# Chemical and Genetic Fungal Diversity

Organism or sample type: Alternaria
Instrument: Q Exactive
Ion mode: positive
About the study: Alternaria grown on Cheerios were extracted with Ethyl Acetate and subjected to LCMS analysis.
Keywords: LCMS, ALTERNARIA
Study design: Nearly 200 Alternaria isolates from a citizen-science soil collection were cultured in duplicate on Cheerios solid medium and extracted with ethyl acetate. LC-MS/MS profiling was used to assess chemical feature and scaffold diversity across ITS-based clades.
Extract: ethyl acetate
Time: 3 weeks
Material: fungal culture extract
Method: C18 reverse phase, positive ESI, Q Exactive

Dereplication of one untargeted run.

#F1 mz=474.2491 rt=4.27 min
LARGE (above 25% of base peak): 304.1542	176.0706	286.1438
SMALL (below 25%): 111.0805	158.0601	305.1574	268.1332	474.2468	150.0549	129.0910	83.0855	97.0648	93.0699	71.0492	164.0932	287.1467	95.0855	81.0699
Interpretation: Tentative composition C26H36NO7+.
Assigned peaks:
  m/z 71.0492 C4H7O+
  m/z 83.0855 C6H11+
  m/z 93.0699 C7H9+
  m/z 97.0648 C6H9O+
  m/z 111.0805 C7H11O+
  m/z 129.0910 C7H13O2+
  m/z 150.0549 C8H8NO2+
  m/z 158.0601 C10H8NO+
  m/z 176.0706 C10H10NO2+
  m/z 268.1332 C17H18NO2+
  m/z 286.1438 C17H20NO3+
  m/z 304.1542 C17H22NO4+
  m/z 474.2468 C26H36NO7+ (precursor)

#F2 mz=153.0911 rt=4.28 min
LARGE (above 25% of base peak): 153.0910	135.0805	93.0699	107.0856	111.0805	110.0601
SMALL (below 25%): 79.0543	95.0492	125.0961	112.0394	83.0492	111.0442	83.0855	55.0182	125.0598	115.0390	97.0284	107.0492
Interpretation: Composition C9H13O2+; not identified further.
Assigned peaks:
  m/z 55.0182 C3H3O+ (loss of C6H10O)
  m/z 79.0543 C6H7+ (loss of C3H6O2)
  m/z 83.0492 C5H7O+ (loss of C4H6O)
  m/z 83.0855 C6H11+ (loss of C3H2O2)
  m/z 93.0699 C7H9+ (loss of C2H4O2)
  m/z 95.0492 C6H7O+ (loss of C3H6O)
  m/z 97.0284 C5H5O2+ (loss of C4H8)
  m/z 107.0492 C7H7O+ (loss of C2H6O)
  m/z 107.0856 C8H11+ (loss of CH2O2)
  m/z 111.0442 C6H7O2+ (loss of C3H6)
  m/z 111.0805 C7H11O+ (loss of C2H2O)
  m/z 125.0598 C7H9O2+ (loss of C2H4)
  m/z 125.0961 C8H13O+ (loss of CO)
  m/z 135.0805 C9H11O+ (loss of H2O)
  m/z 153.0910 C9H13O2+ (precursor)

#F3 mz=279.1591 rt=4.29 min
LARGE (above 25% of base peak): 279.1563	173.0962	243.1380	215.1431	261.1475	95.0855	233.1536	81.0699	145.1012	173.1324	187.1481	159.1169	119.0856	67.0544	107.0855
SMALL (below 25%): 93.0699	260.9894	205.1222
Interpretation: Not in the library, but it fragments like parthenolide (C=C1C(=O)OC2C1CCC(C)=CCCC1(C)OC21) offset by +30.0106 = +CH2O. Likely C16H22O4, observed as [M+H]+. The link is tentative.
Assigned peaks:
  m/z 67.0544 C5H7+
  m/z 81.0699 C6H9+
  m/z 93.0699 C7H9+
  m/z 95.0855 C7H11+
  m/z 107.0855 C8H11+
  m/z 119.0856 C9H11+
  m/z 145.1012 C11H13+
  m/z 159.1169 C12H15+
  m/z 173.0962 C12H13O+
  m/z 187.1481 C14H19+ (loss of C2H4O4)
  m/z 205.1222 C13H17O2+ (loss of C3H6O2)
  m/z 215.1431 C15H19O+ (loss of CH2O2 + H2O)
  m/z 233.1536 C15H21O2+ (loss of CH2O2)
  m/z 243.1380 C16H19O2+ (loss of 2 H2O)
  m/z 279.1563 C16H23O4+ (precursor)

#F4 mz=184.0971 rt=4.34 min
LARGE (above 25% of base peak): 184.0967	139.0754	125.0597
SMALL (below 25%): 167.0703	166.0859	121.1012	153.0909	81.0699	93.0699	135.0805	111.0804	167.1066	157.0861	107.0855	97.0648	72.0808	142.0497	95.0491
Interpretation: Composition C9H14NO3+; not identified further.
Assigned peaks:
  m/z 72.0808 C4H10N+
  m/z 81.0699 C6H9+
  m/z 93.0699 C7H9+ (loss of C2H5NO3)
  m/z 95.0491 C6H7O+ (loss of C3H7NO2)
  m/z 97.0648 C6H9O+ (loss of C3H5NO2)
  m/z 107.0855 C8H11+ (loss of CH3NO3)
  m/z 111.0804 C7H11O+ (loss of C2H3NO2)
  m/z 125.0597 C7H9O2+ (loss of C2H5NO)
  m/z 139.0754 C8H11O2+ (loss of CH3NO)
  m/z 142.0497 C6H8NO3+ (loss of C3H6)
  m/z 157.0861 C8H13O3+ (loss of HCN)
  m/z 166.0859 C9H12NO2+ (loss of H2O)
  m/z 167.0703 C9H11O3+ (loss of NH3)
  m/z 184.0967 C9H14NO3+ (precursor)

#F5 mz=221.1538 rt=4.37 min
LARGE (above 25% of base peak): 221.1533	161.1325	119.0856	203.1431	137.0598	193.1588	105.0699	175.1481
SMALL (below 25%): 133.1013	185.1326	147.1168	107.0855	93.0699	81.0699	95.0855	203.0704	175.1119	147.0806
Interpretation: Composition C14H21O2+; not identified further.
Assigned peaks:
  m/z 81.0699 C6H9+
  m/z 93.0699 C7H9+
  m/z 95.0855 C7H11+
  m/z 105.0699 C8H9+
  m/z 107.0855 C8H11+
  m/z 119.0856 C9H11+
  m/z 137.0598 C8H9O2+ (loss of C6H12)
  m/z 147.0806 C10H11O+ (loss of C4H10O)
  m/z 147.1168 C11H15+ (loss of C3H6O2)
  m/z 161.1325 C12H17+ (loss of C2H4O2)
  m/z 175.1119 C12H15O+ (loss of C2H6O)
  m/z 175.1481 C13H19+ (loss of CH2O2)
  m/z 185.1326 C14H17+ (loss of 2 H2O)
  m/z 193.1588 C13H21O+ (loss of CO)
  m/z 203.1431 C14H19O+ (loss of H2O)
  m/z 221.1533 C14H21O2+ (precursor)

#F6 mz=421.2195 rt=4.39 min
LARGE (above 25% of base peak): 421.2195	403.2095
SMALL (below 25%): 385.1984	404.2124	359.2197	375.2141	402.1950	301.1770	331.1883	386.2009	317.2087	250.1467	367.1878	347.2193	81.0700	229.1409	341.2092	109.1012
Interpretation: Likely formula C21H34O7 ([M+Na]+, ion C21H34NaO7+).
Assigned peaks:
  m/z 301.1770 C17H26NaO3+
  m/z 359.2197 C20H32NaO4+ (loss of CH2O3)
  m/z 375.2141 C20H32NaO5+ (loss of CH2O2)
  m/z 403.2095 C21H32NaO6+ (loss of H2O)
  m/z 421.2195 C21H34NaO7+ (precursor)

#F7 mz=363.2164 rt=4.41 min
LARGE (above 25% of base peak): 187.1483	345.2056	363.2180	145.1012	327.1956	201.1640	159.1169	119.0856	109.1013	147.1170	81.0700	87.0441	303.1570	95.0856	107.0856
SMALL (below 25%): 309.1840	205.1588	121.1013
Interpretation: Composition C21H31O5+; not identified further.
Assigned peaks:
  m/z 81.0700 C6H9+
  m/z 87.0441 C4H7O2+
  m/z 95.0856 C7H11+
  m/z 107.0856 C8H11+
  m/z 109.1013 C8H13+
  m/z 119.0856 C9H11+
  m/z 145.1012 C11H13+
  m/z 147.1170 C11H15+
  m/z 159.1169 C12H15+
  m/z 187.1483 C14H19+
  m/z 201.1640 C15H21+
  m/z 205.1588 C14H21O+
  m/z 309.1840 C21H25O2+ (loss of 3 H2O)
  m/z 327.1956 C21H27O3+ (loss of 2 H2O)
  m/z 345.2056 C21H29O4+ (loss of H2O)
  m/z 363.2180 C21H31O5+ (precursor)

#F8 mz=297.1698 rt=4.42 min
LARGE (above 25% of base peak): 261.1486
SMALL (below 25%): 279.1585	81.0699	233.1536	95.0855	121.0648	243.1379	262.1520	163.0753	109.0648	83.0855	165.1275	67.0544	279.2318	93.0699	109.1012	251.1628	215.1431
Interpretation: Composition C16H25O5+; not identified further.
Assigned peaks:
  m/z 67.0544 C5H7+
  m/z 81.0699 C6H9+
  m/z 83.0855 C6H11+
  m/z 93.0699 C7H9+
  m/z 95.0855 C7H11+
  m/z 109.0648 C7H9O+
  m/z 109.1012 C8H13+
  m/z 121.0648 C8H9O+
  m/z 163.0753 C10H11O2+
  m/z 165.1275 C11H17O+
  m/z 215.1431 C15H19O+ (loss of CH6O4)
  m/z 233.1536 C15H21O2+ (loss of CH2O2 + H2O)
  m/z 243.1379 C16H19O2+ (loss of 3 H2O)
  m/z 261.1486 C16H21O3+ (loss of 2 H2O)
  m/z 279.1585 C16H23O4+ (loss of H2O)

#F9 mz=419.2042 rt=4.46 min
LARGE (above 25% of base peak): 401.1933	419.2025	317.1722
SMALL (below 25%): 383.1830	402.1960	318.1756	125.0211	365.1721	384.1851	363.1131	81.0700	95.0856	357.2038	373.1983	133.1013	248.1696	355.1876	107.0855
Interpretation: Likely formula C21H32O7 ([M+Na]+, ion C21H32NaO7+).
Assigned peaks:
  m/z 125.0211 C4H6NaO3+
  m/z 317.1722 C17H26NaO4+
  m/z 401.1933 C21H30NaO6+ (loss of H2O)
  m/z 419.2025 C21H32NaO7+ (precursor)

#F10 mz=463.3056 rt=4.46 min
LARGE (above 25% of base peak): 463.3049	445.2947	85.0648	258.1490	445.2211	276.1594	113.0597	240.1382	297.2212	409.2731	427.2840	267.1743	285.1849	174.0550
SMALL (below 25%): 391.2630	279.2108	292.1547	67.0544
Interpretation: Composition C27H43O6+; not identified further. Likely class: Steroids and steroid derivatives.
Assigned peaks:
  m/z 67.0544 C5H7+
  m/z 85.0648 C5H9O+
  m/z 113.0597 C6H9O2+
  m/z 285.1849 C19H25O2+
  m/z 297.2212 C21H29O+
  m/z 391.2630 C27H35O2+ (loss of H8O4)
  m/z 409.2731 C27H37O3+ (loss of 3 H2O)
  m/z 427.2840 C27H39O4+ (loss of 2 H2O)
  m/z 445.2947 C27H41O5+ (loss of H2O)
  m/z 463.3049 C27H43O6+ (precursor)

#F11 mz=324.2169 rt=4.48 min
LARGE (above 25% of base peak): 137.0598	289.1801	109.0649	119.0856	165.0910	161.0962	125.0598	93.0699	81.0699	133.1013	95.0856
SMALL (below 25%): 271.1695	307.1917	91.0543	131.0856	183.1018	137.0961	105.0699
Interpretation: Composition C18H30NO4+; not identified further.
Assigned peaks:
  m/z 81.0699 C6H9+
  m/z 91.0543 C7H7+
  m/z 93.0699 C7H9+
  m/z 95.0856 C7H11+
  m/z 105.0699 C8H9+
  m/z 109.0649 C7H9O+
  m/z 119.0856 C9H11+
  m/z 125.0598 C7H9O2+
  m/z 131.0856 C10H11+
  m/z 137.0598 C8H9O2+
  m/z 137.0961 C9H13O+
  m/z 161.0962 C11H13O+
  m/z 165.0910 C10H13O2+
  m/z 183.1018 C10H15O3+
  m/z 271.1695 C18H23O2+ (loss of 2 H2O + NH3)
  m/z 289.1801 C18H25O3+ (loss of H2O + NH3)

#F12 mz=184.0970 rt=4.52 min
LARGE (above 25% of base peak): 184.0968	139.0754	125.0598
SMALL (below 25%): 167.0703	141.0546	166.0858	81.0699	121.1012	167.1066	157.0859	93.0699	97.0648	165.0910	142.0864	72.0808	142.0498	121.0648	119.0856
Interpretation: Composition C9H14NO3+; not identified further.
Assigned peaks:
  m/z 72.0808 C4H10N+
  m/z 81.0699 C6H9+
  m/z 93.0699 C7H9+ (loss of C2H5NO3)
  m/z 97.0648 C6H9O+ (loss of C3H5NO2)
  m/z 121.0648 C8H9O+ (loss of CH5NO2)
  m/z 125.0598 C7H9O2+ (loss of C2H5NO)
  m/z 139.0754 C8H11O2+ (loss of CH3NO)
  m/z 141.0546 C7H9O3+ (loss of C2H5N)
  m/z 142.0498 C6H8NO3+ (loss of C3H6)
  m/z 142.0864 C7H12NO2+ (loss of C2H2O)
  m/z 157.0859 C8H13O3+ (loss of HCN)
  m/z 166.0858 C9H12NO2+ (loss of H2O)
  m/z 167.0703 C9H11O3+ (loss of NH3)
  m/z 184.0968 C9H14NO3+ (precursor)

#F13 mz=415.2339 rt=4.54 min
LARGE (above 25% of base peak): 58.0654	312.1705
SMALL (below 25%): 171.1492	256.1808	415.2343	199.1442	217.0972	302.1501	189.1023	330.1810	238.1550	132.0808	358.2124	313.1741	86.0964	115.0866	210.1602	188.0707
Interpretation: [M+H]+ of Tentoxin (C22H30N4O4); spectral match. CC(C)CC1NC(=O)C(C)N(C)C(=O)CNC(=O)C(=Cc2ccccc2)N(C)C1=O Stereochemistry is not determined. Belongs to Organic acids and derivatives / Carboxylic acids and derivatives.
Assigned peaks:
  m/z 58.0654 C3H8N+
  m/z 86.0964 C5H12N+
  m/z 115.0866 C5H11N2O+
  m/z 132.0808 C9H10N+
  m/z 171.1492 C9H19N2O+
  m/z 188.0707 C11H10NO2+
  m/z 189.1023 C11H13N2O+
  m/z 199.1442 C10H19N2O2+
  m/z 210.1602 C11H20N3O+
  m/z 217.0972 C12H13N2O2+
  m/z 238.1550 C12H20N3O2+
  m/z 256.1808 C16H22N3+
  m/z 302.1501 C16H20N3O3+
  m/z 312.1705 C18H22N3O2+
  m/z 330.1810 C18H24N3O3+ (loss of C4H7NO)
  m/z 358.2124 C20H28N3O3+ (loss of C2H3NO)
  m/z 415.2343 C22H31N4O4+ (precursor)

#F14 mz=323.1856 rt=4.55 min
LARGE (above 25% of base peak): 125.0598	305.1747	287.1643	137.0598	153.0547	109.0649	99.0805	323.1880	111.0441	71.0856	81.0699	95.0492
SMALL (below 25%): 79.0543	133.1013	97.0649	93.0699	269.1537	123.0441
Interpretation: Composition C18H27O5+; not identified further.
Assigned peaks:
  m/z 71.0856 C5H11+
  m/z 79.0543 C6H7+
  m/z 81.0699 C6H9+
  m/z 93.0699 C7H9+
  m/z 95.0492 C6H7O+
  m/z 97.0649 C6H9O+
  m/z 99.0805 C6H11O+
  m/z 109.0649 C7H9O+
  m/z 111.0441 C6H7O2+
  m/z 123.0441 C7H7O2+
  m/z 125.0598 C7H9O2+
  m/z 137.0598 C8H9O2+
  m/z 153.0547 C8H9O3+
  m/z 269.1537 C18H21O2+ (loss of 3 H2O)
  m/z 287.1643 C18H23O3+ (loss of 2 H2O)
  m/z 305.1747 C18H25O4+ (loss of H2O)
  m/z 323.1880 C18H27O5+ (precursor)

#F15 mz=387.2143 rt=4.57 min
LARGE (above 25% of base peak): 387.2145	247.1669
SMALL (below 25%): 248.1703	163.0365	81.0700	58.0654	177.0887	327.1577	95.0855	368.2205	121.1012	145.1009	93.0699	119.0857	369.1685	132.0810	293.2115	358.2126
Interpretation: Likely formula C21H32O5 ([M+Na]+, ion C21H32NaO5+).
Assigned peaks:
  m/z 163.0365 C7H8NaO3+
  m/z 247.1669 C14H24NaO2+
  m/z 387.2145 C21H32NaO5+ (precursor)
Ranked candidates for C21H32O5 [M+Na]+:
  Talarolutin B, CC1CC(=O)C2=C(O1)OC1(C)CCC3C(C)(C)C(O)CC(O)C3(C)C1C2: 21%
  Tricycloalternarene 6a, CC(CCC(O)C(C)(C)O)C1=CCC2(C)OC3=C(CC12)C(=O)CCC3O: 11%
  Tricycloalternarene E, CC(CO)CCCC(C)C1=CCC2(C)OC3=C(CC12O)C(=O)C(O)CC3: 11%
  Tricycloalternarene 6b, CC(CCC(O)C(C)(C)O)C1=CCC2(C)OC3=C(CC12)C(=O)C(O)CC3: 8%
  something else: 49%

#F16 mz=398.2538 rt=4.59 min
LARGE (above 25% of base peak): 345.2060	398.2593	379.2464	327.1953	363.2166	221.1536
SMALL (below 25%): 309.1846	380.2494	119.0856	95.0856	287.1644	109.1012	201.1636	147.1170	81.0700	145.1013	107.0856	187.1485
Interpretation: Likely formula C21H32O6 ([M+NH4]+, ion C21H36NO6+).
Assigned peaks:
  m/z 81.0700 C6H9+
  m/z 95.0856 C7H11+
  m/z 107.0856 C8H11+
  m/z 109.1012 C8H13+
  m/z 119.0856 C9H11+
  m/z 145.1013 C11H13+
  m/z 147.1170 C11H15+
  m/z 187.1485 C14H19+
  m/z 201.1636 C15H21+
  m/z 221.1536 C14H21O2+
  m/z 287.1644 C18H23O3+
  m/z 309.1846 C21H25O2+ (loss of H11NO4)
  m/z 327.1953 C21H27O3+ (loss of H9NO3)
  m/z 345.2060 C21H29O4+ (loss of 2 H2O + NH3)
  m/z 363.2166 C21H31O5+ (loss of H2O + NH3)

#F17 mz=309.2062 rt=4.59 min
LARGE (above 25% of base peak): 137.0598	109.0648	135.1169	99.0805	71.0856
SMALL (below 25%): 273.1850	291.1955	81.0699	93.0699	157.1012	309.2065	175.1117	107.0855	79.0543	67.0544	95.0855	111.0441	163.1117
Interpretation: Composition C18H29O4+; not identified further.
Assigned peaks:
  m/z 67.0544 C5H7+
  m/z 71.0856 C5H11+
  m/z 79.0543 C6H7+
  m/z 81.0699 C6H9+
  m/z 93.0699 C7H9+
  m/z 95.0855 C7H11+
  m/z 99.0805 C6H11O+
  m/z 107.0855 C8H11+
  m/z 109.0648 C7H9O+
  m/z 111.0441 C6H7O2+
  m/z 135.1169 C10H15+
  m/z 137.0598 C8H9O2+
  m/z 157.1012 C12H13+
  m/z 163.1117 C11H15O+
  m/z 175.1117 C12H15O+
  m/z 273.1850 C18H25O2+ (loss of 2 H2O)
  m/z 291.1955 C18H27O3+ (loss of H2O)
  m/z 309.2065 C18H29O4+ (precursor)

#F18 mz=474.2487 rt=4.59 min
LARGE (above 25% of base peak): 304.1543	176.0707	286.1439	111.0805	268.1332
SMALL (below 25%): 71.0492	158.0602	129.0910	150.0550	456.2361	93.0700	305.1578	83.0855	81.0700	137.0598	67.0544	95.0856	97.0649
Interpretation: Tentative composition C26H36NO7+.
Assigned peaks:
  m/z 67.0544 C5H7+
  m/z 71.0492 C4H7O+
  m/z 81.0700 C6H9+
  m/z 83.0855 C6H11+
  m/z 93.0700 C7H9+
  m/z 95.0856 C7H11+
  m/z 97.0649 C6H9O+
  m/z 111.0805 C7H11O+
  m/z 129.0910 C7H13O2+
  m/z 137.0598 C8H9O2+
  m/z 150.0550 C8H8NO2+
  m/z 158.0602 C10H8NO+
  m/z 176.0707 C10H10NO2+
  m/z 268.1332 C17H18NO2+
  m/z 286.1439 C17H20NO3+
  m/z 304.1543 C17H22NO4+

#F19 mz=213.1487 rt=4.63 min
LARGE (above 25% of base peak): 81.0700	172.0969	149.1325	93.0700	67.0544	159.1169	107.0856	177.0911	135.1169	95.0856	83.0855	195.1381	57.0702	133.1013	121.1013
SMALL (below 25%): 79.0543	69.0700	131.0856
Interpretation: Composition C12H21O3+; not identified further.
Assigned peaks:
  m/z 57.0702 C4H9+
  m/z 67.0544 C5H7+
  m/z 69.0700 C5H9+
  m/z 79.0543 C6H7+
  m/z 81.0700 C6H9+
  m/z 83.0855 C6H11+
  m/z 93.0700 C7H9+
  m/z 95.0856 C7H11+
  m/z 107.0856 C8H11+
  m/z 131.0856 C10H11+ (loss of C2H10O3)
  m/z 135.1169 C10H15+ (loss of C2H6O3)
  m/z 149.1325 C11H17+ (loss of CH2O2 + H2O)
  m/z 159.1169 C12H15+ (loss of 3 H2O)
  m/z 195.1381 C12H19O2+ (loss of H2O)
Ranked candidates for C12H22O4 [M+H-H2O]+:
  Dodecanedioic acid, O=C(O)CCCCCCCCCCC(=O)O: 13%
  something else: 87%

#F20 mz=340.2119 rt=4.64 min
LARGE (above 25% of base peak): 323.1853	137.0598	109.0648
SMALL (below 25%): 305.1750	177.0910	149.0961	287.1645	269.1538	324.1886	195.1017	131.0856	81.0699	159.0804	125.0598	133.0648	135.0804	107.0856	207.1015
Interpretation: Likely formula C18H26O5 ([M+NH4]+, ion C18H30NO5+).
Assigned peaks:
  m/z 81.0699 C6H9+
  m/z 107.0856 C8H11+
  m/z 109.0648 C7H9O+
  m/z 125.0598 C7H9O2+
  m/z 131.0856 C10H11+
  m/z 133.0648 C9H9O+
  m/z 135.0804 C9H11O+
  m/z 137.0598 C8H9O2+
  m/z 149.0961 C10H13O+
  m/z 159.0804 C11H11O+
  m/z 177.0910 C11H13O2+
  m/z 195.1017 C11H15O3+
  m/z 207.1015 C12H15O3+
  m/z 269.1538 C18H21O2+ (loss of H9NO3)
  m/z 287.1645 C18H23O3+ (loss of 2 H2O + NH3)
  m/z 305.1750 C18H25O4+ (loss of H2O + NH3)
  m/z 323.1853 C18H27O5+ (loss of NH3)

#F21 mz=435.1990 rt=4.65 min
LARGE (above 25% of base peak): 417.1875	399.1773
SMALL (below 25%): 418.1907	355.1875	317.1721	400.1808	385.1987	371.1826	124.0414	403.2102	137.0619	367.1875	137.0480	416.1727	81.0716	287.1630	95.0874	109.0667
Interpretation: Likely formula C21H32O8 ([M+Na]+, ion C21H32NaO8+).
Assigned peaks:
  m/z 317.1721 C17H26NaO4+
  m/z 355.1875 C20H28NaO4+ (loss of CH4O4)
  m/z 371.1826 C20H28NaO5+ (loss of CH2O2 + H2O)
  m/z 417.1875 C21H30NaO7+ (loss of H2O)

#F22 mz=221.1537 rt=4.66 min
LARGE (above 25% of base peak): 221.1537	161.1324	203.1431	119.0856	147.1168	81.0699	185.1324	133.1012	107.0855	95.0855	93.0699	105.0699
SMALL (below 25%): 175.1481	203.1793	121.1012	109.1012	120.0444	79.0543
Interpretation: Composition C14H21O2+; not identified further.
Assigned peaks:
  m/z 79.0543 C6H7+
  m/z 81.0699 C6H9+
  m/z 93.0699 C7H9+
  m/z 95.0855 C7H11+
  m/z 105.0699 C8H9+
  m/z 107.0855 C8H11+
  m/z 109.1012 C8H13+
  m/z 119.0856 C9H11+
  m/z 147.1168 C11H15+ (loss of C3H6O2)
  m/z 161.1324 C12H17+ (loss of C2H4O2)
  m/z 175.1481 C13H19+ (loss of CH2O2)
  m/z 185.1324 C14H17+ (loss of 2 H2O)
  m/z 203.1431 C14H19O+ (loss of H2O)
  m/z 221.1537 C14H21O2+ (precursor)

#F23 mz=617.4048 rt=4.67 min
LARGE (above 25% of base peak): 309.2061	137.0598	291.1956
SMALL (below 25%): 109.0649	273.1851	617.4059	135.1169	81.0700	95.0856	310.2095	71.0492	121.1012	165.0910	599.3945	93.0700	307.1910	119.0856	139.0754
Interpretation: Composition C36H57O8+; not identified further.
Assigned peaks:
  m/z 71.0492 C4H7O+
  m/z 81.0700 C6H9+
  m/z 93.0700 C7H9+
  m/z 95.0856 C7H11+
  m/z 109.0649 C7H9O+
  m/z 119.0856 C9H11+
  m/z 135.1169 C10H15+
  m/z 137.0598 C8H9O2+
  m/z 139.0754 C8H11O2+
  m/z 165.0910 C10H13O2+
  m/z 273.1851 C18H25O2+
  m/z 291.1956 C18H27O3+
  m/z 307.1910 C18H27O4+
  m/z 309.2061 C18H29O4+
  m/z 599.3945 C36H55O7+ (loss of H2O)
  m/z 617.4059 C36H57O8+ (precursor)

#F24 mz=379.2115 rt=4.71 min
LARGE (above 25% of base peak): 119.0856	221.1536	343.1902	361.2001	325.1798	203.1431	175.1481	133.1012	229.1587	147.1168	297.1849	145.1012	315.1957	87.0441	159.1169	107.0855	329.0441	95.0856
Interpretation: Composition C21H31O6+; not identified further.
Assigned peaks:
  m/z 87.0441 C4H7O2+
  m/z 95.0856 C7H11+
  m/z 107.0855 C8H11+
  m/z 119.0856 C9H11+
  m/z 145.1012 C11H13+
  m/z 147.1168 C11H15+
  m/z 159.1169 C12H15+
  m/z 175.1481 C13H19+
  m/z 203.1431 C14H19O+
  m/z 221.1536 C14H21O2+
  m/z 229.1587 C16H21O+
  m/z 297.1849 C20H25O2+ (loss of CH6O4)
  m/z 315.1957 C20H27O3+ (loss of CH2O2 + H2O)
  m/z 325.1798 C21H25O3+ (loss of 3 H2O)
  m/z 343.1902 C21H27O4+ (loss of 2 H2O)
  m/z 361.2001 C21H29O5+ (loss of H2O)

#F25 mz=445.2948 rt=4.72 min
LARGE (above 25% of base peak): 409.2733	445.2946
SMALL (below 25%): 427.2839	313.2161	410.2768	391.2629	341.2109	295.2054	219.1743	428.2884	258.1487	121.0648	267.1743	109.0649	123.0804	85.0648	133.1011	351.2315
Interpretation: Composition C27H41O5+; not identified further.
Assigned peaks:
  m/z 219.1743 C15H23O+
  m/z 295.2054 C21H27O+
  m/z 313.2161 C21H29O2+
  m/z 341.2109 C22H29O3+
  m/z 391.2629 C27H35O2+ (loss of 3 H2O)
  m/z 409.2733 C27H37O3+ (loss of 2 H2O)
  m/z 427.2839 C27H39O4+ (loss of H2O)
  m/z 445.2946 C27H41O5+ (precursor)

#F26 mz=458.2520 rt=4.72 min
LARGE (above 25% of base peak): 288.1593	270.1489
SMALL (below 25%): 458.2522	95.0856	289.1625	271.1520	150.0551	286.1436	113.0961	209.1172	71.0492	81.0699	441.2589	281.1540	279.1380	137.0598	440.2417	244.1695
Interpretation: Composition C26H36NO6+; not identified further.
Assigned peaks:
  m/z 71.0492 C4H7O+
  m/z 81.0699 C6H9+
  m/z 95.0856 C7H11+
  m/z 113.0961 C7H13O+
  m/z 150.0551 C8H8NO2+
  m/z 209.1172 C12H17O3+
  m/z 270.1489 C17H20NO2+
  m/z 281.1540 C19H21O2+
  m/z 286.1436 C17H20NO3+
  m/z 288.1593 C17H22NO3+
  m/z 458.2522 C26H36NO6+ (precursor)

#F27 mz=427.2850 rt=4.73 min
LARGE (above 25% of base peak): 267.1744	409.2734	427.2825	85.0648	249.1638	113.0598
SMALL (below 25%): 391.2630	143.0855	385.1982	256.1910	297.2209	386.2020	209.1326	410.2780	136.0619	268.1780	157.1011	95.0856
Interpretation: Composition C27H39O4+; not identified further. Likely class: Steroids and steroid derivatives.
Assigned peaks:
  m/z 85.0648 C5H9O+
  m/z 95.0856 C7H11+
  m/z 113.0598 C6H9O2+
  m/z 143.0855 C11H11+
  m/z 157.1011 C12H13+
  m/z 209.1326 C16H17+
  m/z 249.1638 C19H21+
  m/z 267.1744 C19H23O+
  m/z 297.2209 C21H29O+
  m/z 391.2630 C27H35O2+ (loss of 2 H2O)
  m/z 409.2734 C27H37O3+ (loss of H2O)
  m/z 427.2825 C27H39O4+ (precursor)

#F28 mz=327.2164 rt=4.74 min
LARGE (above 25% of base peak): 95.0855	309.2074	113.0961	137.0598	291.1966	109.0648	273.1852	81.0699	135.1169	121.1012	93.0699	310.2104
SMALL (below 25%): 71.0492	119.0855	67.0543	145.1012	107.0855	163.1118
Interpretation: Composition C18H31O5+; not identified further.
Assigned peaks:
  m/z 67.0543 C5H7+
  m/z 71.0492 C4H7O+
  m/z 81.0699 C6H9+
  m/z 93.0699 C7H9+
  m/z 95.0855 C7H11+
  m/z 107.0855 C8H11+
  m/z 109.0648 C7H9O+
  m/z 113.0961 C7H13O+
  m/z 119.0855 C9H11+
  m/z 135.1169 C10H15+
  m/z 137.0598 C8H9O2+
  m/z 145.1012 C11H13+
  m/z 163.1118 C11H15O+
  m/z 273.1852 C18H25O2+ (loss of 3 H2O)
  m/z 291.1966 C18H27O3+ (loss of 2 H2O)

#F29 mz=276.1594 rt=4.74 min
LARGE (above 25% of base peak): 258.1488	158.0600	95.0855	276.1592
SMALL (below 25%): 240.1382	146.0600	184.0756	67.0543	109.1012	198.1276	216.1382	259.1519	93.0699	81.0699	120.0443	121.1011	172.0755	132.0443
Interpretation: Composition C16H22NO3+; not identified further.
Assigned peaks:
  m/z 67.0543 C5H7+
  m/z 81.0699 C6H9+
  m/z 93.0699 C7H9+
  m/z 95.0855 C7H11+
  m/z 109.1012 C8H13+
  m/z 120.0443 C7H6NO+
  m/z 132.0443 C8H6NO+
  m/z 146.0600 C9H8NO+
  m/z 158.0600 C10H8NO+
  m/z 172.0755 C11H10NO+
  m/z 198.1276 C14H16N+ (loss of C2H6O3)
  m/z 216.1382 C14H18NO+ (loss of C2H4O2)
  m/z 240.1382 C16H18NO+ (loss of 2 H2O)
  m/z 258.1488 C16H20NO2+ (loss of H2O)
  m/z 276.1592 C16H22NO3+ (precursor)
